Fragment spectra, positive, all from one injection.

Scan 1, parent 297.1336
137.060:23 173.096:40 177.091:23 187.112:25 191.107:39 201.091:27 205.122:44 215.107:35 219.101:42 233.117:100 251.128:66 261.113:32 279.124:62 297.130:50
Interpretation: No annotation. RT = 4.6 min

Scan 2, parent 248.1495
83.086:35[C6H11+] 97.065:47[C6H9O+] 107.086:7[C8H11+] 109.065:31[C7H9O+] 111.081:4[C7H11O+] 125.096:13[C8H13O+] 141.055:99 153.091:19[C9H13O2+] 155.070:4[C8H11O3+] 163.076:7[C10H11O2+] 171.102:8[C9H15O3+] 181.086:10[C10H13O3+] 199.097:100[C10H15O4+] 213.112:3
Interpretation: C11H22NO5+; most likely C11H18O5 as [M+NH4]+. No structure assigned. Confidence 0.99. RT = 4.7 min

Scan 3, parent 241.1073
107.086:2 121.065:3 135.081:16[C9H11O+] 139.076:3 163.076:5[C10H11O2+] 163.112:3 167.071:3 177.091:3 181.086:100[C10H13O3+] 195.102:12[C11H15O3+] 223.098:3 223.133:6 224.165:2 241.107:4[C12H17O5+ (precursor)]
Interpretation: C12H17O5+; most likely C12H16O5 as [M+H]+. No structure assigned. Confidence 0.93. RT = 4.7 min

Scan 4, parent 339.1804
145.101:14 149.060:30[C9H9O2+] 151.076:22[C9H11O2+] 177.055:14[C10H9O3+] 191.107:16[C12H15O2+] 219.102:19[C13H15O3+] 235.133:19[C14H19O3+] 261.149:98[C16H21O3+] 275.128:15[C16H19O4+] 277.144:18[C16H21O4+] 303.124:14 303.159:100[C18H23O4+] 321.134:16 321.170:13[C18H25O5+]
Interpretation: C18H27O6+; most likely C18H26O6 as [M+H]+. No structure assigned. Confidence 0.77. RT = 4.9 min

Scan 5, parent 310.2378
124.112:1[C8H14N+] 139.075:1[C8H11O2+] 178.123:1[C11H16NO+] 178.159:2[C12H20N+] 210.149:4[C12H20NO2+] 228.160:14[C12H22NO3+] 229.122:1 275.128:2 278.211:1[C17H28NO2+] 292.120:1 292.156:1 292.227:14[C18H30NO2+] 293.139:4 310.238:100[C18H32NO3+ (precursor)]
Interpretation: C18H32NO3+; most likely C18H31NO3 as [M+H]+. No structure assigned. Confidence 0.93. RT = 5.0 min

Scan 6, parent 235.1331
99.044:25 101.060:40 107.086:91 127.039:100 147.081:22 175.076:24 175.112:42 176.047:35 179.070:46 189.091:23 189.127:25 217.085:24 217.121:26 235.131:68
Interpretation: Unassigned. RT = 5.0 min

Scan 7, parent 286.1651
123.081:22[C8H11O+] 125.060:11[C7H9O2+] 165.091:20[C10H13O2+] 191.107:9[C12H15O2+] 193.086:10[C11H13O3+] 205.123:22[C13H17O2+] 209.117:20[C12H17O3+] 223.133:12[C13H19O3+] 233.118:18[C14H17O3+] 236.128:100[C13H18NO3+] 251.092:11 251.128:47[C14H19O4+] 254.139:71[C13H20NO4+] 269.139:41[C14H21O5+]
Interpretation: The ion is C14H24NO5+. Confidence 1.00. RT = 5.3 min

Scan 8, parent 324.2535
128.107:21[C7H14NO+] 243.138:5 246.222:7[C17H28N+] 264.232:20[C17H30NO+] 271.133:6 274.217:10[C18H28NO+] 289.108:6 289.144:13 292.227:100[C18H30NO2+] 306.134:7 306.174:6 307.118:9 307.155:12 324.253:75[C19H34NO3+ (precursor)]
Interpretation: The ion is C19H34NO3+. Confidence 0.99. RT = 5.3 min

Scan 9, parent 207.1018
105.070:39[C8H9+] 119.086:66[C9H11+] 133.101:51 147.081:100[C10H11O+] 147.117:27 149.096:39[C10H13O+] 161.096:98[C11H13O+] 163.112:25[C11H15O+] 165.055:25[C9H9O3+] 165.091:25[C10H13O2+] 179.107:71[C11H15O2+] 189.091:74[C12H13O2+] 189.127:47 207.102:61[C12H15O3+ (precursor)]
Interpretation: The ion is C12H15O3+. Confidence 1.00. RT = 5.5 min

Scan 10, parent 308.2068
85.029:11[C4H5O2+] 93.070:12[C7H9+] 101.060:14[C5H9O2+] 107.086:57[C8H11+] 113.060:16[C6H9O2+] 121.101:29 129.055:12[C6H9O3+] 139.112:32[C9H15O+] 149.096:75[C10H13O+] 159.065:23[C7H11O4+] 167.107:100[C10H15O2+] 199.133:14[C11H19O3+] 223.133:10[C13H19O3+] 241.144:33[C13H21O4+]
Interpretation: C14H30NO6+; most likely C14H26O6 as [M+NH4]+. No structure assigned. Confidence 0.97. RT = 5.6 min

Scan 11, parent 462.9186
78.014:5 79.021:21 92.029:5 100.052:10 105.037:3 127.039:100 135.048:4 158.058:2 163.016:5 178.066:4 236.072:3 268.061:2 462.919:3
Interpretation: No confident match or formula. RT = 5.7 min

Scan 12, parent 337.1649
121.065:98[C8H9O+] 145.101:35 157.101:35[C12H13+] 171.117:35[C13H15+] 213.127:37[C15H17O+] 231.138:40[C15H19O2+] 255.138:37[C17H19O2+] 259.134:48[C16H19O3+] 273.149:69[C17H21O3+] 277.144:36[C16H21O4+] 291.159:42[C17H23O4+] 301.144:56[C18H21O4+] 319.155:100[C18H23O5+] 337.167:80[C18H25O6+ (precursor)]
Interpretation: The ion is C18H25O6+. Confidence 1.00. RT = 5.8 min

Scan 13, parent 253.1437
95.086:14[C7H11+] 97.065:23[C6H9O+] 123.081:25[C8H11O+] 151.076:18[C9H11O2+] 151.112:13[C10H15O+] 175.076:12 175.112:18[C12H15O+] 189.128:19[C13H17O+] 193.086:17 193.122:34[C12H17O2+] 207.138:82[C13H19O2+] 217.123:43[C14H17O2+] 235.133:100[C14H19O3+] 253.143:71[C14H21O4+ (precursor)]
Interpretation: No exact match. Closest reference: artemisinin, CC1CCC2C(C)C(=O)OC3OC4(C)CCC1C32OO4 ([M+H-H2O]+ 265.1434), shifted by -12.0000 (-C). Ion formula C14H21O4+. Treat the relationship as a lead only. RT = 5.9 min

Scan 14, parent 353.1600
109.065:48[C7H9O+] 145.101:46 187.112:46[C13H15O+] 215.107:56[C14H15O2+] 229.122:55[C15H17O2+] 243.138:50[C16H19O2+] 257.118:48[C16H17O3+] 275.128:50[C16H19O4+] 289.144:66[C17H21O4+] 307.154:50[C17H23O5+] 317.138:56[C18H21O5+] 335.148:100[C18H23O6+] 336.151:70 353.159:64[C18H25O7+ (precursor)]
Interpretation: The ion is C18H25O7+. Confidence 1.00. RT = 5.9 min

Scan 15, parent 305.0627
84.045:7[C4H6NO+] 96.044:4 109.052:4 112.039:17[C5H6NO2+] 140.017:26[C6H6NOS+] 142.032:10[C6H8NOS+] 144.066:20[C6H10NO3+] 156.066:8[C7H10NO3+] 157.061:3 168.012:7[C7H6NO2S+] 188.020:7[C7H10NOS2+] 211.072:9[C9H11N2O4+] 229.065:4 257.059:100[C10H13N2O4S+]
Interpretation: The ion is C11H17N2O4S2+. Confidence 0.91. RT = 5.9 min

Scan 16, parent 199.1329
79.054:9[C6H7+] 93.070:18[C7H9+] 95.086:5[C7H11+] 97.065:26[C6H9O+] 105.070:13[C8H9+] 107.086:6[C8H11+] 119.086:48[C9H11+] 121.101:100 123.080:33[C8H11O+] 135.117:17[C10H15+] 139.112:27[C9H15O+] 145.101:35 163.112:44[C11H15O+] 181.122:36[C11H17O2+]
Interpretation: Level 3: related to the [M+H-H2O]+ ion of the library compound, CC(C)(O)C1CC=C(CCO)C(O)C1, with +O (+15.9949 Da). That gives C11H19O3+. The formula is firmer than the structure. RT = 6.0 min

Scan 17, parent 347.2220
81.070:32[C6H9+] 93.070:43[C7H9+] 99.044:36[C5H7O2+] 101.060:100[C5H9O2+] 105.070:45[C8H9+] 129.055:55[C6H9O3+] 131.086:31[C10H11+] 133.101:44 135.117:35[C10H15+] 261.164:58[C20H21+] 279.175:36[C20H23O+] 297.185:32[C20H25O2+] 311.201:28[C21H27O2+] 329.212:37[C21H29O3+]
Interpretation: The ion is C21H31O4+. Confidence 1.00. RT = 6.1 min

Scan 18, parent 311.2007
105.070:24[C8H9+] 119.086:21[C9H11+] 133.101:23 169.101:22[C13H13+] 183.117:21[C14H15+] 195.117:20[C15H15+] 219.118:28 233.116:23 237.164:45[C18H21+] 247.133:23 261.165:100[C20H21+] 279.176:38 293.139:30 311.202:68[C21H27O2+ (precursor)]
Interpretation: The ion is C21H27O2+. Confidence 1.00. RT = 6.1 min

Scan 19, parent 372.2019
231.138:28[C15H19O2+] 259.133:30[C16H19O3+] 273.149:35[C17H21O3+] 277.144:31[C16H21O4+] 291.159:58[C17H23O4+] 305.139:32[C17H21O5+] 309.133:30[C16H21O6+] 309.170:39[C17H25O5+] 319.154:69[C18H23O5+] 323.149:28[C17H23O6+] 337.128:47 337.165:100[C18H25O6+] 355.138:30 355.176:39[C18H27O7+]
Interpretation: C18H30NO7+; most likely C18H26O7 as [M+NH4]+. No structure assigned. Confidence 0.94. RT = 6.2 min

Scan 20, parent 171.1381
81.070:12[C6H9+] 83.086:7[C6H11+] 85.065:5[C5H9O+] 93.070:21[C7H9+] 95.086:100[C7H11+] 97.065:7[C6H9O+] 100.112:11 107.086:20[C8H11+] 109.101:30[C8H13+] 111.117:7[C8H15+] 135.117:23[C10H15+] 142.147:6 153.128:30[C10H17O+] 171.138:18[C10H19O2+ (precursor)]
Interpretation: C10H19O2+; most likely C10H18O2 as [M+H]+. No structure assigned. Confidence 0.99. RT = 6.3 min.
Candidates for C10H18O2 [M+H]+, with the chance of each: 3-propan-2-ylheptane-2,6-dione, CC(=O)CCC(C(C)=O)C(C)C (0.21); delta-Decalactone, CCCCCC1CCCC(=O)O1 (0.08); decane-2,9-dione, CC(=O)CCCCCCC(C)=O (0.04); not listed (0.67)

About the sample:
Source given for the study: Ocean Environmental Samples
Acquired on: Q Exactive
Sample metadata: method: Q Exactive LC-MS
Data set: 220420 PlumesBlooms EnvMetabOrbi
Tags: Ocean
Repository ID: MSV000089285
